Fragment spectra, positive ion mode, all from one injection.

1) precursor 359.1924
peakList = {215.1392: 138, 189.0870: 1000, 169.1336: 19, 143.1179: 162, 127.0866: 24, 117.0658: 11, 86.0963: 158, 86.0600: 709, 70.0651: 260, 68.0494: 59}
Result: Ion C15H27N4O6+, likely [M+H]+ of C15H26N4O6; structure open. Class: Carboxylic acids and derivatives. Estimated probability 0.98. Retention 1.8 min.
Ranked candidates for C15H26N4O6 [M+H]+: CC(C)CC(NC(=O)CN)C(=O)N1CC(O)CC1C(=O)NCC(=O)O (in silico), p=0.10 | CCC(C)C(NC(=O)CN)C(=O)N1CC(O)CC1C(=O)NCC(=O)O (in silico), p=0.04 | something else, p=0.86
Fragment ions: m/z 68.0494 C4H6N+ | m/z 70.0651 C4H8N+ | m/z 86.0600 C4H8NO+ | m/z 86.0963 C5H12N+ | m/z 143.1179 C7H15N2O+ | m/z 189.0870 C7H13N2O4+ | m/z 215.1392 C10H19N2O3+

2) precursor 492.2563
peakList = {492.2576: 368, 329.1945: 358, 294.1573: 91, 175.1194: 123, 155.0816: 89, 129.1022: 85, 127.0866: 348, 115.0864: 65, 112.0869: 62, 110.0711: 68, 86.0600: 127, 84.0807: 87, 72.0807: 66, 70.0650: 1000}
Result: Ion C22H34N7O6+, likely [M+H]+ of C22H33N7O6; structure open. Class: Polypeptides. Estimated probability 0.98. Retention 1.4 min.
Ranked candidates for C22H33N7O6 [M+H]+: N=C(N)NCCCC(NC(=O)C1CCCN1C(=O)CN)C(=O)NC(Cc1ccc(O)cc1)C(=O)O (in silico), p=0.12 | something else, p=0.88
Fragment ions: m/z 70.0650 C4H8N+ | m/z 72.0807 C4H10N+ | m/z 84.0807 C5H10N+ | m/z 86.0600 C4H8NO+ | m/z 110.0711 C5H8N3+ | m/z 112.0869 C5H10N3+ | m/z 115.0864 C5H11N2O+ | m/z 129.1022 C6H13N2O+ | m/z 175.1194 C6H15N4O2+ | m/z 492.2576 C22H34N7O6+ (precursor)

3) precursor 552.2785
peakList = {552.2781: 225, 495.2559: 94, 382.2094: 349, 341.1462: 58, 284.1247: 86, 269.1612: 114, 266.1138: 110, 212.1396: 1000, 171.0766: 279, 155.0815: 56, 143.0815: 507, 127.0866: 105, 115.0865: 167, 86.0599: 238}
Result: Ion C24H38N7O8+, likely [M+H]+ of C24H37N7O8; structure open. Estimated probability 1.00. Retention 1.3 min.
Ranked candidates for C24H37N7O8 [M+H]+: NCC(=O)N1CC(O)CC1C(=O)N1CC(O)CC1C(=O)NCC(=O)N1CCCC1C(=O)N1CCCC1C(N)=O (in silico), p=0.12 | something else, p=0.88
Fragment ions: m/z 86.0599 C4H8NO+ | m/z 115.0865 C5H11N2O+ | m/z 143.0815 C6H11N2O2+ | m/z 171.0766 C7H11N2O3+ | m/z 212.1396 C10H18N3O2+ | m/z 266.1138 C12H16N3O4+ | m/z 269.1612 C12H21N4O3+ | m/z 341.1462 C14H21N4O6+ | m/z 382.2094 C17H28N5O5+ | m/z 495.2559 C22H35N6O7+ (loss of C2H3NO) | m/z 552.2781 C24H38N7O8+ (precursor)

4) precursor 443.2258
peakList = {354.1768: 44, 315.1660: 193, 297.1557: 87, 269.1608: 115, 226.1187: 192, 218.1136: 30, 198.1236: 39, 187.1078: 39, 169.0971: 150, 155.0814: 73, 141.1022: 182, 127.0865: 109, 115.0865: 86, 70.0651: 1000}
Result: Ion C18H31N6O7+, likely [M+H]+ of C18H30N6O7; structure open. Class: Polypeptides. Estimated probability 0.99. Retention 1.3 min.
Ranked candidates for C18H30N6O7 [M+H]+: CC(N)C(=O)NCC(=O)N1CCCC1C(=O)NC(C)C(=O)NCC(=O)NC(C)C(=O)O (in silico), p=0.13 | something else, p=0.87
Fragment ions: m/z 70.0651 C4H8N+ | m/z 115.0865 C5H11N2O+ | m/z 141.1022 C7H13N2O+ | m/z 169.0971 C8H13N2O2+ | m/z 226.1187 C10H16N3O3+ | m/z 297.1557 C13H21N4O4+ | m/z 315.1660 C13H23N4O5+ | m/z 354.1768 C15H24N5O5+ (loss of C3H7NO2)

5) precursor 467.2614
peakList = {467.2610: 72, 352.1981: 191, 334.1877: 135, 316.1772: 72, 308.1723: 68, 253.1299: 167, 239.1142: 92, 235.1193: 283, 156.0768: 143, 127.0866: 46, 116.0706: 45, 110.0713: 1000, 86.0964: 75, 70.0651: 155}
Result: Ion C21H35N6O6+, likely [M+H]+ of C21H34N6O6; structure open. Class: Polypeptides. Estimated probability 0.98. Retention 1.4 min.
Ranked candidates for C21H34N6O6 [M+H]+: CC(C)CC(N)C(=O)NC(C(=O)NC(Cc1cnc[nH]1)C(=O)N1CCCC1C(=O)O)C(C)O (in silico), p=0.08 | CCC(C)C(N)C(=O)NC(C(=O)NC(Cc1cnc[nH]1)C(=O)N1CCCC1C(=O)O)C(C)O (in silico), p=0.04 | something else, p=0.88
Fragment ions: m/z 70.0651 C4H8N+ | m/z 86.0964 C5H12N+ | m/z 110.0713 C5H8N3+ | m/z 116.0706 C5H10NO2+ | m/z 156.0768 C6H10N3O2+ | m/z 235.1193 C11H15N4O2+ | m/z 239.1142 C10H15N4O3+ | m/z 253.1299 C11H17N4O3+ | m/z 308.1723 C14H22N5O3+ | m/z 316.1772 C16H22N5O2+ | m/z 334.1877 C16H24N5O3+ | m/z 352.1981 C16H26N5O4+ | m/z 467.2610 C21H35N6O6+ (precursor)

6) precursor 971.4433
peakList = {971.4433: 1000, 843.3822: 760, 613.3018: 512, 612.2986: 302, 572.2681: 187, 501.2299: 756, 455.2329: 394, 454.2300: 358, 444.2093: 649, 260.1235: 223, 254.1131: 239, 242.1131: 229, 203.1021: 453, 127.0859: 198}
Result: Unassigned. Retention 1.8 min.

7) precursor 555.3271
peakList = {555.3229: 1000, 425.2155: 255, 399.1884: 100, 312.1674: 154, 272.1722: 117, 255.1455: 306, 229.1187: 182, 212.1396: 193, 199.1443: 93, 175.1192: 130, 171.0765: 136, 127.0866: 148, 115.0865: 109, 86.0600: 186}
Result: Ion C24H43N8O7+, likely [M+H]+ of C24H42N8O7; structure open. Class: Polypeptides. Estimated probability 0.97. Retention 1.6 min.
Fragment ions: m/z 86.0600 C4H8NO+ | m/z 115.0865 C5H11N2O+ | m/z 171.0765 C7H11N2O3+ | m/z 175.1192 C6H15N4O2+ | m/z 199.1443 C10H19N2O2+ | m/z 212.1396 C10H18N3O2+ | m/z 229.1187 C10H17N2O4+ | m/z 255.1455 C11H19N4O3+ | m/z 272.1722 C11H22N5O3+ | m/z 312.1674 C13H22N5O4+ | m/z 399.1884 C17H27N4O7+ | m/z 425.2155 C18H29N6O6+ | m/z 555.3229 C24H43N8O7+ (precursor)

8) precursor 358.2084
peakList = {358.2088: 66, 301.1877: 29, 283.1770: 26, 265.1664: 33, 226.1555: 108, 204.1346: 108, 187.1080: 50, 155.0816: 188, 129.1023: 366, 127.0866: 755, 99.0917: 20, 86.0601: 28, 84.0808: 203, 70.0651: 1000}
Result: Ion C15H28N5O5+, likely [M+H]+ of C15H27N5O5; structure open. Class: Polypeptides. Estimated probability 0.99. Retention 1.5 min.
Fragment ions: m/z 70.0651 C4H8N+ | m/z 84.0808 C5H10N+ | m/z 129.1023 C6H13N2O+ | m/z 187.1080 C8H15N2O3+ | m/z 204.1346 C8H18N3O3+ | m/z 226.1555 C11H20N3O2+ | m/z 358.2088 C15H28N5O5+ (precursor)

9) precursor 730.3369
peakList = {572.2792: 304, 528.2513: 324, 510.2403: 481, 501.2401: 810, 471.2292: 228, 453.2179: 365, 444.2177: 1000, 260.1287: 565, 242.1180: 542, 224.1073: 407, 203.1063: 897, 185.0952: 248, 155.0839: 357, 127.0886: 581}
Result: No annotation. Retention 1.5 min.

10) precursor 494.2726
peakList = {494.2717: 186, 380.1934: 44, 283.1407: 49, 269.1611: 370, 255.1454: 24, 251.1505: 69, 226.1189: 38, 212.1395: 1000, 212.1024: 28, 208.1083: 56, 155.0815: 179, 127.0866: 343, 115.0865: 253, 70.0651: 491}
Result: Ion C22H36N7O6+, likely [M+H]+ of C22H35N7O6; structure open. Estimated probability 1.00. Retention 1.8 min.
Fragment ions: m/z 70.0651 C4H8N+ | m/z 115.0865 C5H11N2O+ | m/z 208.1083 C10H14N3O2+ | m/z 212.1395 C10H18N3O2+ | m/z 251.1505 C12H19N4O2+ | m/z 269.1611 C12H21N4O3+ | m/z 283.1407 C12H19N4O4+ | m/z 380.1934 C17H26N5O5+ | m/z 494.2717 C22H36N7O6+ (precursor)

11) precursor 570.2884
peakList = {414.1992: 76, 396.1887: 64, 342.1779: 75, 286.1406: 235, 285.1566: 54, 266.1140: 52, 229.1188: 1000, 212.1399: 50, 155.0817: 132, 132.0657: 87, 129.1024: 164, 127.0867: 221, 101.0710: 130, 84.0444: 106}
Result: Ion C24H40N7O9+, likely [M+H]+ of C24H39N7O9; structure open. Class: Polypeptides. Estimated probability 0.99. Retention 1.7 min.
Fragment ions: m/z 84.0444 C4H6NO+ | m/z 101.0710 C4H9N2O+ | m/z 129.1024 C6H13N2O+ | m/z 132.0657 C5H10NO3+ | m/z 212.1399 C10H18N3O2+ | m/z 285.1566 C12H21N4O4+ | m/z 342.1779 C14H24N5O5+ | m/z 396.1887 C17H26N5O6+ | m/z 414.1992 C17H28N5O7+

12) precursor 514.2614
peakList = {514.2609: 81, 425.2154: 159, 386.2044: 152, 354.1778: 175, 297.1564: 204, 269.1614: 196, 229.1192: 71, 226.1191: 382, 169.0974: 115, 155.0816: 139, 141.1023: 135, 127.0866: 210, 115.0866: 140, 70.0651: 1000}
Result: Ion C21H36N7O8+, likely [M+H]+ of C21H35N7O8; structure open. Class: Polypeptides. Estimated probability 0.98. Retention 1.4 min.
Fragment ions: m/z 70.0651 C4H8N+ | m/z 115.0866 C5H11N2O+ | m/z 141.1023 C7H13N2O+ | m/z 169.0974 C8H13N2O2+ | m/z 226.1191 C10H16N3O3+ | m/z 269.1614 C12H21N4O3+ | m/z 297.1564 C13H21N4O4+ | m/z 354.1778 C15H24N5O5+ | m/z 386.2044 C16H28N5O6+ | m/z 425.2154 C18H29N6O6+ (loss of C3H7NO2) | m/z 514.2609 C21H36N7O8+ (precursor)

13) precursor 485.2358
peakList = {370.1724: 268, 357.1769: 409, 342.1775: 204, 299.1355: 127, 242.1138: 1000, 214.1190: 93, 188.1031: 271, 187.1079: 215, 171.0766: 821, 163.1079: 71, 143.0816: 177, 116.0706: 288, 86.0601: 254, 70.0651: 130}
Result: Ion C20H33N6O8+, likely [M+H]+ of C20H32N6O8; structure open. Estimated probability 0.99. Retention 1.5 min.
Fragment ions: m/z 70.0651 C4H8N+ | m/z 86.0601 C4H8NO+ | m/z 116.0706 C5H10NO2+ | m/z 143.0816 C6H11N2O2+ | m/z 163.1079 C6H15N2O3+ | m/z 171.0766 C7H11N2O3+ | m/z 187.1079 C8H15N2O3+ | m/z 188.1031 C7H14N3O3+ | m/z 214.1190 C9H16N3O3+ | m/z 242.1138 C10H16N3O4+ | m/z 299.1355 C12H19N4O5+ | m/z 342.1775 C14H24N5O5+ | m/z 357.1769 C15H25N4O6+ | m/z 370.1724 C15H24N5O6+

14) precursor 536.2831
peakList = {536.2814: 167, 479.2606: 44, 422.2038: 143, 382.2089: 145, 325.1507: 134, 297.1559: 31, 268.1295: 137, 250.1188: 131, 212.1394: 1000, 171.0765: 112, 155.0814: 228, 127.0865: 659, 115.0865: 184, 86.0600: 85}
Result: Ion C24H38N7O7+, likely [M+H]+ of C24H37N7O7; structure open. Estimated probability 0.99. Retention 1.6 min.
Fragment ions: m/z 86.0600 C4H8NO+ | m/z 115.0865 C5H11N2O+ | m/z 171.0765 C7H11N2O3+ | m/z 212.1394 C10H18N3O2+ | m/z 250.1188 C12H16N3O3+ | m/z 268.1295 C12H18N3O4+ | m/z 325.1507 C14H21N4O5+ | m/z 382.2089 C17H28N5O5+ | m/z 422.2038 C19H28N5O6+ | m/z 479.2606 C22H35N6O6+ (loss of C2H3NO) | m/z 536.2814 C24H38N7O7+ (precursor)

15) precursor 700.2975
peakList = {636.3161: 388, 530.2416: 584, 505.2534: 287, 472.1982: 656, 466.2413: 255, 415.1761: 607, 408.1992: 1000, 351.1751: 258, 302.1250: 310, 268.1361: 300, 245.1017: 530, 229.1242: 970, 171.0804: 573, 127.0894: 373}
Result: Not annotated. Retention 1.6 min.

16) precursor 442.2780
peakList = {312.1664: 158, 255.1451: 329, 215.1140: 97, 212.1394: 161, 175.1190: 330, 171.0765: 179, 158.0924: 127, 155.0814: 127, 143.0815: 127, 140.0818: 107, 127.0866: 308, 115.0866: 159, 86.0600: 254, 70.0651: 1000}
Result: Ion C19H36N7O5+, likely [M+H]+ of C19H35N7O5; structure open. Class: Polypeptides. Estimated probability 0.99. Retention 1.5 min.
Fragment ions: m/z 70.0651 C4H8N+ | m/z 86.0600 C4H8NO+ | m/z 115.0866 C5H11N2O+ | m/z 140.0818 C6H10N3O+ | m/z 143.0815 C6H11N2O2+ | m/z 158.0924 C6H12N3O2+ | m/z 171.0765 C7H11N2O3+ | m/z 175.1190 C6H15N4O2+ | m/z 212.1394 C10H18N3O2+ | m/z 215.1140 C8H15N4O3+ | m/z 255.1451 C11H19N4O3+ | m/z 312.1664 C13H22N5O4+

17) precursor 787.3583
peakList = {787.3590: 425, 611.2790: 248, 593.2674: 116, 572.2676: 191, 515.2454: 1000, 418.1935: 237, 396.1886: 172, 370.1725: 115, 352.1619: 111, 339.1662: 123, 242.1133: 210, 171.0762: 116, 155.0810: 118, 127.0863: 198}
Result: Not annotated. Retention 1.4 min.

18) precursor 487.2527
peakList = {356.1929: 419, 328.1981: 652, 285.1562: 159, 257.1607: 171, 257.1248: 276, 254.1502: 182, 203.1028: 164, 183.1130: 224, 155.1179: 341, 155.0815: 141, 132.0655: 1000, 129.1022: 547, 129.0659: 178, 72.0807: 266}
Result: Ion C20H35N6O8+, likely [M+H]+ of C20H34N6O8; structure open. Estimated probability 0.93. Retention 1.6 min.
Fragment ions: m/z 72.0807 C4H10N+ | m/z 129.0659 C5H9N2O2+ | m/z 129.1022 C6H13N2O+ | m/z 132.0655 C5H10NO3+ | m/z 155.1179 C8H15N2O+ | m/z 183.1130 C9H15N2O2+ | m/z 203.1028 C8H15N2O4+ | m/z 254.1502 C12H20N3O3+ | m/z 257.1248 C10H17N4O4+ | m/z 257.1607 C11H21N4O3+ | m/z 285.1562 C12H21N4O4+ | m/z 356.1929 C15H26N5O5+

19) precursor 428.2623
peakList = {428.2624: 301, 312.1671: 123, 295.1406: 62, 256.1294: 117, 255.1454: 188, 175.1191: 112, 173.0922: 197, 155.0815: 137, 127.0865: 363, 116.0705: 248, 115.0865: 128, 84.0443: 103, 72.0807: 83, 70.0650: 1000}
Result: Ion C18H34N7O5+, likely [M+H]+ of C18H33N7O5; structure open. Class: Polypeptides. Estimated probability 0.94. Retention 1.5 min.
Ranked candidates for C18H33N7O5 [M+H]+: CC(C)C(N)C(=O)NCC(=O)N1CCCC1C(=O)NC(CCCNC(=N)N)C(=O)O (in silico), p=0.11 | something else, p=0.89
Fragment ions: m/z 70.0650 C4H8N+ | m/z 72.0807 C4H10N+ | m/z 84.0443 C4H6NO+ | m/z 115.0865 C5H11N2O+ | m/z 116.0705 C5H10NO2+ | m/z 173.0922 C7H13N2O3+ | m/z 175.1191 C6H15N4O2+ | m/z 255.1454 C11H19N4O3+ | m/z 256.1294 C11H18N3O4+ | m/z 295.1406 C13H19N4O4+ | m/z 312.1671 C13H22N5O4+ | m/z 428.2624 C18H34N7O5+ (precursor)

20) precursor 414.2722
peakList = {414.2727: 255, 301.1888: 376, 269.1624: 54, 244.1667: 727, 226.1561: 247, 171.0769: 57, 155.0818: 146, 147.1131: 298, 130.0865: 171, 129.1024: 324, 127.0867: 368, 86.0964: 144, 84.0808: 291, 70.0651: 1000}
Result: Ion C19H36N5O5+, likely [M+H]+ of C19H35N5O5; structure open. Class: Polypeptides. Estimated probability 1.00. Retention 1.4 min.
Fragment ions: m/z 70.0651 C4H8N+ | m/z 84.0808 C5H10N+ | m/z 86.0964 C5H12N+ | m/z 129.1024 C6H13N2O+ | m/z 130.0865 C6H12NO2+ | m/z 147.1131 C6H15N2O2+ | m/z 171.0769 C7H11N2O3+ | m/z 244.1667 C11H22N3O3+ | m/z 414.2727 C19H36N5O5+ (precursor)

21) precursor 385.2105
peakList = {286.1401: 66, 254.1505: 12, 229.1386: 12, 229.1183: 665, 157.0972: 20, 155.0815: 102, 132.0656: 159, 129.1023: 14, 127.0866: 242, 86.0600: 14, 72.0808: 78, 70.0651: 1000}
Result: Ion C17H29N4O6+, likely [M+H]+ of C17H28N4O6; structure open. Estimated probability 0.99. Retention 1.6 min.
Ranked candidates for C17H28N4O6 [M+H]+: CC(C)C(N)C(=O)NCC(=O)N1CCCC1C(=O)N1CC(O)CC1C(=O)O (in silico), p=0.19 | something else, p=0.81
Fragment ions: m/z 70.0651 C4H8N+ | m/z 72.0808 C4H10N+ | m/z 132.0656 C5H10NO3+ | m/z 229.1183 C10H17N2O4+ | m/z 286.1401 C12H20N3O5+ (loss of C5H9NO)

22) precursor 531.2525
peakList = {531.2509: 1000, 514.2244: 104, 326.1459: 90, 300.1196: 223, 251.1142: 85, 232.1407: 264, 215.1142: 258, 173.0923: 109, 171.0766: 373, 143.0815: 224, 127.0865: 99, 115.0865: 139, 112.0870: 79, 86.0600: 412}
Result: Precursor ion composition C20H35N8O9+; no structure assigned. Retention 1.7 min.
Fragment ions: m/z 86.0600 C4H8NO+ | m/z 112.0870 C5H10N3+ | m/z 115.0865 C5H11N2O+ | m/z 143.0815 C6H11N2O2+ | m/z 171.0766 C7H11N2O3+ | m/z 173.0923 C7H13N2O3+ | m/z 215.1142 C8H15N4O3+ | m/z 232.1407 C8H18N5O3+ | m/z 251.1142 C11H15N4O3+ | m/z 300.1196 C12H18N3O6+ | m/z 514.2244 C20H32N7O9+ (loss of NH3) | m/z 531.2509 C20H35N8O9+ (precursor)

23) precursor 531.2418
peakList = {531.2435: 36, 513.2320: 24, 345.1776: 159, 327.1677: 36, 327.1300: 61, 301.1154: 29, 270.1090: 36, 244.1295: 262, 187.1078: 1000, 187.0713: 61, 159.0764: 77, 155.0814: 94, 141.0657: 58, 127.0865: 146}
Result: Ion C21H35N6O10+, likely [M+H]+ of C21H34N6O10; structure open. Class: Polypeptides. Estimated probability 0.98. Retention 1.3 min.
Fragment ions: m/z 141.0657 C6H9N2O2+ | m/z 159.0764 C6H11N2O3+ | m/z 187.0713 C7H11N2O4+ | m/z 187.1078 C8H15N2O3+ | m/z 244.1295 C10H18N3O4+ | m/z 345.1776 C14H25N4O6+ | m/z 531.2435 C21H35N6O10+ (precursor)

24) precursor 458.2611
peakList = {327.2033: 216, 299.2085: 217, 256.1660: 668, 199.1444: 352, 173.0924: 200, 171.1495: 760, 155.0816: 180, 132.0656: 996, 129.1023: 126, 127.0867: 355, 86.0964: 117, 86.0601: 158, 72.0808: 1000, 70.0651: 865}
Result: Ion C20H36N5O7+, likely [M+H]+ of C20H35N5O7; structure open. Class: Carboxylic acids and derivatives. Estimated probability 0.99. Retention 1.7 min.
Fragment ions: m/z 70.0651 C4H8N+ | m/z 72.0808 C4H10N+ | m/z 86.0601 C4H8NO+ | m/z 86.0964 C5H12N+ | m/z 129.1023 C6H13N2O+ | m/z 132.0656 C5H10NO3+ | m/z 171.1495 C9H19N2O+ | m/z 173.0924 C7H13N2O3+ | m/z 199.1444 C10H19N2O2+ | m/z 256.1660 C12H22N3O3+ | m/z 299.2085 C14H27N4O3+ | m/z 327.2033 C15H27N4O4+

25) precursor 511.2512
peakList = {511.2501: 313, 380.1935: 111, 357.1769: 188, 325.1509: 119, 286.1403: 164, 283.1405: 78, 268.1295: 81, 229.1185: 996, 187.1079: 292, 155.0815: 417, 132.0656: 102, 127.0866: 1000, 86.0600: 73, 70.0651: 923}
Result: Ion C22H35N6O8+, likely [M+H]+ of C22H34N6O8; structure open. Class: Polypeptides. Estimated probability 0.98. Retention 1.4 min.
Ranked candidates for C22H34N6O8 [M+H]+: CC(NC(=O)C1CCCN1C(=O)CN)C(=O)NCC(=O)N1CCCC1C(=O)N1CC(O)CC1C(=O)O (in silico), p=0.11 | something else, p=0.89
Fragment ions: m/z 70.0651 C4H8N+ | m/z 86.0600 C4H8NO+ | m/z 132.0656 C5H10NO3+ | m/z 187.1079 C8H15N2O3+ | m/z 229.1185 C10H17N2O4+ | m/z 268.1295 C12H18N3O4+ | m/z 283.1405 C12H19N4O4+ | m/z 286.1403 C12H20N3O5+ | m/z 325.1509 C14H21N4O5+ | m/z 357.1769 C15H25N4O6+ | m/z 380.1935 C17H26N5O5+ | m/z 511.2501 C22H35N6O8+ (precursor)

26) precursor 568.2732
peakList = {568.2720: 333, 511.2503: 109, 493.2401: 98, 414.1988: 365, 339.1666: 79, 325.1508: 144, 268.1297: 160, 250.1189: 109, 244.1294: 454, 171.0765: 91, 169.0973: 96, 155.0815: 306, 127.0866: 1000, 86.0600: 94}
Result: Ion C24H38N7O9+, likely [M+H]+ of C24H37N7O9; structure open. Class: Polypeptides. Estimated probability 0.95. Retention 1.4 min.
Fragment ions: m/z 86.0600 C4H8NO+ | m/z 169.0973 C8H13N2O2+ | m/z 171.0765 C7H11N2O3+ | m/z 244.1294 C10H18N3O4+ | m/z 250.1189 C12H16N3O3+ | m/z 414.1988 C17H28N5O7+ | m/z 493.2401 C22H33N6O7+ (loss of C2H5NO2) | m/z 511.2503 C22H35N6O8+ (loss of C2H3NO) | m/z 568.2720 C24H38N7O9+ (precursor)

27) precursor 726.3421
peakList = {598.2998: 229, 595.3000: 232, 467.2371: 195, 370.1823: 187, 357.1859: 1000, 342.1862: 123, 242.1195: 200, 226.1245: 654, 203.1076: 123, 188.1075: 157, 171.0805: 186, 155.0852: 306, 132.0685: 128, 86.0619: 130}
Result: Not annotated. Retention 1.7 min.

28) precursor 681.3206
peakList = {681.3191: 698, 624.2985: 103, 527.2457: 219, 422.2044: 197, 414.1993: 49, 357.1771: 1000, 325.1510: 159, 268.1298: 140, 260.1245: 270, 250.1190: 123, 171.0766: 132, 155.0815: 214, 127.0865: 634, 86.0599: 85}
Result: Ion C29H45N8O11+, likely [M+H]+ of C29H44N8O11; structure open. Estimated probability 0.93. Retention 1.8 min.
Ranked candidates for C29H44N8O11 [M+H]+: CC(NC(=O)CNC(=O)C1CC(O)CN1C(=O)C1CCCN1C(=O)CNC(=O)C1CC(O)CN1C(=O)C1CCCN1C(=O)CN)C(=O)O (in silico), p=0.16 | something else, p=0.84
Fragment ions: m/z 86.0599 C4H8NO+ | m/z 171.0766 C7H11N2O3+ | m/z 250.1190 C12H16N3O3+ | m/z 414.1993 C17H28N5O7+ | m/z 422.2044 C19H28N5O6+ | m/z 527.2457 C22H35N6O9+ | m/z 624.2985 C27H42N7O10+ (loss of C2H3NO) | m/z 681.3191 C29H45N8O11+ (precursor)

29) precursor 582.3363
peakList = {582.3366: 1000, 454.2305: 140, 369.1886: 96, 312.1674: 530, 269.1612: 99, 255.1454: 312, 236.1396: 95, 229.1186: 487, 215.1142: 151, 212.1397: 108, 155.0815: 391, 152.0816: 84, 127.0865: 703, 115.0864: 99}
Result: Ion C25H44N9O7+, likely [M+H]+ of C25H43N9O7; structure open. Class: Polypeptides. Estimated probability 0.99. Retention 1.5 min.
Fragment ions: m/z 115.0864 C5H11N2O+ | m/z 152.0816 C7H10N3O+ | m/z 212.1397 C10H18N3O2+ | m/z 215.1142 C8H15N4O3+ | m/z 229.1186 C10H17N2O4+ | m/z 236.1396 C12H18N3O2+ | m/z 255.1454 C11H19N4O3+ | m/z 269.1612 C12H21N4O3+ | m/z 369.1886 C15H25N6O5+ | m/z 454.2305 C20H32N5O7+ | m/z 582.3366 C25H44N9O7+ (precursor)

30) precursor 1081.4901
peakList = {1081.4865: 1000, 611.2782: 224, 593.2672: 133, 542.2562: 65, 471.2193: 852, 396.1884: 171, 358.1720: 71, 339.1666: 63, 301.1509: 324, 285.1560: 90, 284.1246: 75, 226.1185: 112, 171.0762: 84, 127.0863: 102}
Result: No confident match or formula. Retention 1.7 min.

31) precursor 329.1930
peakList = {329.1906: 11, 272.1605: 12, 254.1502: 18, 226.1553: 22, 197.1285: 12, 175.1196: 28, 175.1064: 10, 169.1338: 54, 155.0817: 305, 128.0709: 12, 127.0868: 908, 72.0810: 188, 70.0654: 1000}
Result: Ion C13H25N6O4+, likely [M+H]+ of C13H24N6O4; structure open. Class: Polypeptides. Estimated probability 0.95. Retention 1.5 min.
Ranked candidates for C13H24N6O4 [M+H]+: H-Gly-Pro-Arg-OH, NCC(=O)N1CCCC1C(=O)NC(CCCN=C(N)N)C(=O)O, p=0.11 | something else, p=0.89
Fragment ions: m/z 70.0654 C4H8N+ | m/z 72.0810 C4H10N+ | m/z 169.1338 C9H17N2O+ | m/z 329.1906 C13H25N6O4+ (precursor)

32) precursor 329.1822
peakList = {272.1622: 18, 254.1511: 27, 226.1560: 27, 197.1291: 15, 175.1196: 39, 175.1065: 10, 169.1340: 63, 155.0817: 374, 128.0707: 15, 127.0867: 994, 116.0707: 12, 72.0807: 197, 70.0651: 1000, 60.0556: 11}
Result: Ion C14H25N4O5+, likely [M+H]+ of C14H24N4O5; structure open. Class: Polypeptides. Estimated probability 0.99. Retention 1.6 min.
Ranked candidates for C14H24N4O5 [M+H]+: CC(C)C(NC(=O)C1CCCN1C(=O)CN)C(=O)NCC(=O)O (in silico), p=0.20 | something else, p=0.80
Fragment ions: m/z 70.0651 C4H8N+ | m/z 72.0807 C4H10N+ | m/z 169.1340 C9H17N2O+

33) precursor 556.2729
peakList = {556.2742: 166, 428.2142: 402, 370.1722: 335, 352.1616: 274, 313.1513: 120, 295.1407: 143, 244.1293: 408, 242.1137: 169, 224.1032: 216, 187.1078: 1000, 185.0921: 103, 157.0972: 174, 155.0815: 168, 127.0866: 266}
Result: Ion C23H38N7O9+, likely [M+H]+ of C23H37N7O9; structure open. Class: Polypeptides. Estimated probability 0.95. Retention 1.6 min.
Ranked candidates for C23H37N7O9 [M+H]+: CC(N)C(=O)NCC(=O)N1CCCC1C(=O)NC(CO)C(=O)NCC(=O)N1CCCC1C(=O)NC(C)C(=O)O (in silico), p=0.11 | something else, p=0.89
Fragment ions: m/z 157.0972 C7H13N2O2+ | m/z 185.0921 C8H13N2O3+ | m/z 187.1078 C8H15N2O3+ | m/z 224.1032 C10H14N3O3+ | m/z 242.1137 C10H16N3O4+ | m/z 244.1293 C10H18N3O4+ | m/z 295.1407 C13H19N4O4+ | m/z 313.1513 C13H21N4O5+ | m/z 370.1722 C15H24N5O6+ | m/z 428.2142 C18H30N5O7+ | m/z 556.2742 C23H38N7O9+ (precursor)

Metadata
Organism: Burkholderia
MS platform: Orbitrap ID-X
Preparation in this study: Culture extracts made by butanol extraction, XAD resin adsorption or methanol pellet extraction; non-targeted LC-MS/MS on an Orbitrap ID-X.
Extract: XAD resin
Method: Orbitrap ID-X LC-MS/MS
Medium: 2S4G
Dataset: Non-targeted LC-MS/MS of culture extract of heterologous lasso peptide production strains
